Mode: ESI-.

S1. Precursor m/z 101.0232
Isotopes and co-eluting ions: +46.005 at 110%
**VS, >70%** 73.0283 [C3H5O2- (CO lost)]
**S, 30-70%** 59.0126 [C2H3O2- (C2H2O lost)], 101.0233 [precursor]
**M, 10-30%** 71.0126 [C3H3O2- (CH2O lost)]
**W, <10%** 86.0676
Composition C4H5O3-; not identified further. (p = 0.91). Retention time: 9.4 min. CE 30.

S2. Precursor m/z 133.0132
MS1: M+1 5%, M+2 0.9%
**VS, >70%** 115.0025 [C4H3O4- (H2O lost)]
**S, 30-70%** 71.0125 [C3H3O2- (CH2O3 lost)], 133.0131 [precursor]
**M, 10-30%** 72.9920 [C2HO3- (C2H4O2 lost)]
**W, <10%** 89.0233 [C3H5O3- (CO2 lost)], 89.0426, 116.0839
Composition C4H5O5-; not identified further. (p = 1.00). Retention time: 9.4 min. CE 30.

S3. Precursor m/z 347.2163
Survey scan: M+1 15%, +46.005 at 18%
**VS, >70%** 173.1037 [C6H13N4O2-]
**S, 30-70%** 131.0816 [C5H11N2O2-]
**W, <10%** 156.0771 [C6H10N3O2-]
Composition C12H27N8O4-; not identified further. (p = 1.00). Retention time: 9.4 min. CE 30.

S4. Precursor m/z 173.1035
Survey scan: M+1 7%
**VS, >70%** 131.0815 [C5H11N2O2- (CH2N2 lost)]
**M, 10-30%** 173.1037 [precursor]
**W, <10%** 156.0769 [C6H10N3O2- (NH3 lost)]
Best structure, with high confidence: Arginine, NC(N)=NCCCC(N)C(=O)O (C6H14N4O2, [M-H]-). Likely class: Carboxylic acids and derivatives. (p = 0.92). Retention time: 9.5 min. CE 30.
Structure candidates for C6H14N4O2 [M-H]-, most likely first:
Arginine, NC(N)=NCCCC(N)C(=O)O (92%)
something else (8%)

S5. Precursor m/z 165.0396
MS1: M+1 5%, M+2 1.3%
**VS, >70%** 165.0396 [precursor]
**S, 30-70%** 105.0182 [C3H5O4- (C2H4O2 lost)], 87.0075 [C3H3O3- (C2H6O3 lost)], 75.0075 [C2H3O3- (C3H6O3 lost)]
**M, 10-30%** 99.0076 [C4H3O3- (CH6O3 lost)], 147.0289 [C5H7O5- (H2O lost)]
**W, <10%** 129.0184 [C5H5O4- (2 H2O lost)], 59.0125 [C2H3O2-], 71.0125 [C3H3O2- (C2H6O4 lost)], 101.0230 [C4H5O3- (CH2O2 + H2O lost)], 135.0288, 117.0183, 73.0282, 72.9919, 89.0232
Composition C5H9O6-; not identified further. (p = 1.00). Retention time: 9.5 min. CE 30.

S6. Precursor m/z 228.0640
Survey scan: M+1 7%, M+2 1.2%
**VS, >70%** 168.0423 [C4H11NO4P- (C2H4O2 lost)], 78.9578 [O3P-]
**W, <10%** 122.9844 [C2H4O4P-], 228.0659
Composition C6H15NO6P-; not identified further. (p = 1.00). Retention time: 9.5 min. CE 30.

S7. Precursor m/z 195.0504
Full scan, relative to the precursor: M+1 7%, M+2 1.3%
**VS, >70%** 195.0505 [precursor]
**S, 30-70%** 75.0075 [C2H3O3-], 129.0182 [C5H5O4- (CH6O3 lost)]
**M, 10-30%** 159.0290 [C6H7O5- (2 H2O lost)], 59.0125 [C2H3O2-], 99.0076 [C4H3O3- (C2H8O4 lost)]
**W, <10%** 87.0075 [C3H3O3-], 85.0282 [C4H5O2-], 71.0126 [C3H3O2-], 89.0232 [C3H5O3-], 111.0077 [C5H3O3- (CH8O4 lost)], 177.0397 [C6H9O6- (H2O lost)], 141.0181 [C6H5O4- (3 H2O lost)], 57.0333 [C3H5O-], 101.0231 [C4H5O3- (C2H6O4 lost)], 72.9919 [C2HO3-]
[M-H]- of C6H12O7. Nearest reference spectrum Gluconic acid, OC(C(=O)O)C(O)C(O)C(O)CO; the fit is partial, so an isomer is as likely. Retention time: 9.5 min. CE 30.

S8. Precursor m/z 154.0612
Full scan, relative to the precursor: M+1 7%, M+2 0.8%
**VS, >70%** 154.0613 [precursor]
**S, 30-70%** 137.0347 [C6H5N2O2- (NH3 lost)], 93.0446 [C5H5N2- (CH3NO2 lost)]
**M, 10-30%** 110.0713 [C5H8N3- (CO2 lost)]
**W, <10%** 136.0507 [C6H6N3O- (H2O lost)], 108.0557 [C5H6N3- (CH2O2 lost)], 72.0078 [C2H2NO2- (C4H6N2 lost)], 81.0446 [C4H5N2- (piece *Cc1cnc[nH]1)], 109.0398 [C5H5N2O- (CH3NO lost)], 67.0288 [C3H3N2- (C3H5NO2 lost)], 80.0367, 118.0399 [C6H4N3- (2 H2O lost)]
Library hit: histidine; C6H9N3O2; [M-H]-; NC(Cc1cnc[nH]1)C(=O)O. Retention time: 9.5 min. CE 30.

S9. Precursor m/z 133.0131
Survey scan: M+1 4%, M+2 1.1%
**VS, >70%** 115.0026 [C4H3O4- (H2O lost)]
**S, 30-70%** 71.0125 [C3H3O2- (CH2O3 lost)], 133.0132 [precursor]
**M, 10-30%** 72.9918 [C2HO3- (C2H4O2 lost)]
**W, <10%** 89.0230 [C3H5O3- (CO2 lost)]
Composition C4H5O5-; not identified further. (p = 0.92). Retention time: 9.5 min. CE 30.

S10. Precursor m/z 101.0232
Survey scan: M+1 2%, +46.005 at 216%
**VS, >70%** 73.0281 [C3H5O2- (CO lost)], 59.0125 [C2H3O2- (C2H2O lost)]
**S, 30-70%** 101.0233 [precursor]
**M, 10-30%** 71.0125 [C3H3O2- (CH2O lost)]
**W, <10%** 64.0497
Composition C4H5O3-; not identified further. (p = 0.91). Retention time: 9.5 min. CE 30.

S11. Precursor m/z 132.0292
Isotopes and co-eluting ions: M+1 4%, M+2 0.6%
**VS, >70%** 88.0392 [C3H6NO2- (CO2 lost)]
**S, 30-70%** 132.0292 [precursor]
**M, 10-30%** 115.0024 [C4H3O4- (NH3 lost)], 71.0126 [C3H3O2- (CH3NO2 lost)]
**W, <10%** 114.0185
Composition C4H6NO4-; not identified further. Likely class: Carboxylic acids and derivatives. (p = 0.92). Retention time: 9.5 min. CE 30.

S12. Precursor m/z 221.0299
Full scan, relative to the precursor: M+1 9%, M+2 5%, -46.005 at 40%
**VS, >70%** 129.0183 [C5H5O4- (C2H4O4 lost)]
**M, 10-30%** 71.0125 [C3H3O2-]
**W, <10%** 133.0132 [C4H5O5- (C3H4O3 lost)], 141.0181 [C6H5O4- (CH4O4 lost)], 57.0332 [C3H5O-], 159.0289 [C6H7O5- (CH2O3 lost)], 59.0125 [C2H3O2-], 89.0231 [C3H5O3-], 85.0283 [C4H5O2-], 87.0074 [C3H3O3-], 72.9918, 161.0267, 87.0441, 97.0281
Composition C7H9O8-; not identified further. (p = 1.00). Retention time: 9.5 min. CE 30.

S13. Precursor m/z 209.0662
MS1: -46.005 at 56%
**VS, >70%** 209.0664 [precursor]
**S, 30-70%** 85.0283 [C4H5O2-], 129.0183 [C5H5O4- (C2H8O3 lost)]
**M, 10-30%** 87.0075 [C3H3O3-], 59.0126 [C2H3O2-], 57.0333 [C3H5O-]
**W, <10%** 159.0291 [C6H7O5- (CH6O2 lost)], 72.9918 [C2HO3-], 71.0125 [C3H3O2-], 136.9905, 75.0076 [C2H3O3-], 111.0077 [C5H3O3- (C2H10O4 lost)], 165.0405, 99.0073 [C4H3O3-], 141.0184 [C6H5O4- (CH8O3 lost)], 74.9897, 89.0231 [C3H5O3-], 101.0232, 100.9868
Composition C7H13O7-; not identified further. (p = 1.00). Retention time: 9.5 min. CE 30.

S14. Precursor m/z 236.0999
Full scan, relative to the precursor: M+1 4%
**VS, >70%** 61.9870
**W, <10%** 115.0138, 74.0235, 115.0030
No confident match or formula. Retention time: 9.5 min. CE 30.

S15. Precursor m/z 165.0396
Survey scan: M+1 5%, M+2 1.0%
**VS, >70%** 165.0397 [precursor]
**S, 30-70%** 105.0182 [C3H5O4- (C2H4O2 lost)], 87.0075 [C3H3O3- (C2H6O3 lost)], 75.0075 [C2H3O3- (C3H6O3 lost)]
**M, 10-30%** 147.0290 [C5H7O5- (H2O lost)], 99.0076 [C4H3O3- (CH6O3 lost)]
**W, <10%** 59.0125 [C2H3O2-], 129.0181 [C5H5O4- (2 H2O lost)], 101.0233 [C4H5O3- (CH2O2 + H2O lost)], 71.0125 [C3H3O2- (C2H6O4 lost)], 117.0183 [C4H5O4- (CH4O2 lost)], 135.0290, 89.0234, 72.9919
Composition C5H9O6-; not identified further. (p = 1.00). Retention time: 9.5 min. CE 30.

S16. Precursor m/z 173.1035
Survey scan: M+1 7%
**VS, >70%** 131.0815 [C5H11N2O2- (CH2N2 lost)]
**M, 10-30%** 173.1037 [precursor]
**W, <10%** 156.0769 [C6H10N3O2- (NH3 lost)]
Composition C6H13N4O2-; not identified further. (p = 1.00). Retention time: 9.5 min. CE 30.

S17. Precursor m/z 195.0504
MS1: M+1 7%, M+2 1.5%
**VS, >70%** 195.0505 [precursor]
**S, 30-70%** 75.0075 [C2H3O3-], 129.0182 [C5H5O4- (CH6O3 lost)]
**M, 10-30%** 159.0291 [C6H7O5- (2 H2O lost)], 99.0077 [C4H3O3- (C2H8O4 lost)], 59.0125 [C2H3O2-]
**W, <10%** 87.0075 [C3H3O3-], 85.0283 [C4H5O2-], 71.0125 [C3H3O2-], 89.0233 [C3H5O3-], 141.0183 [C6H5O4- (3 H2O lost)], 111.0078 [C5H3O3- (CH8O4 lost)], 177.0394 [C6H9O6- (H2O lost)], 57.0333 [C3H5O-], 96.9684, 101.0234 [C4H5O3- (C2H6O4 lost)]
[M-H]- of C6H12O7. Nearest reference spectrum Gluconic acid, O=C(O)C(O)C(O)C(O)C(O)CO; the fit is partial, so an isomer is as likely. Retention time: 9.5 min. CE 30.

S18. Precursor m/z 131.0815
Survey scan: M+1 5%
**VS, >70%** 131.0815 [precursor]
**W, <10%** 83.0599 [C4H7N2- (CH4O2 lost)], 113.0707 [C5H9N2O- (H2O lost)], 114.0554 [C5H8NO2- (NH3 lost)], 85.9626
Composition C5H11N2O2-; not identified further. Likely class: Carboxylic acids and derivatives. (p = 1.00). Retention time: 9.5 min. CE 30.

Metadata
Source: Arabidopsis thaliana
Instrument: Thermo Q Exactive HF hybrid Orbitrap
Method: HILIC amide, negative mode
Material: plant tissue
Project: Arabidopsis Nit1 knockout metabolomics
Accession: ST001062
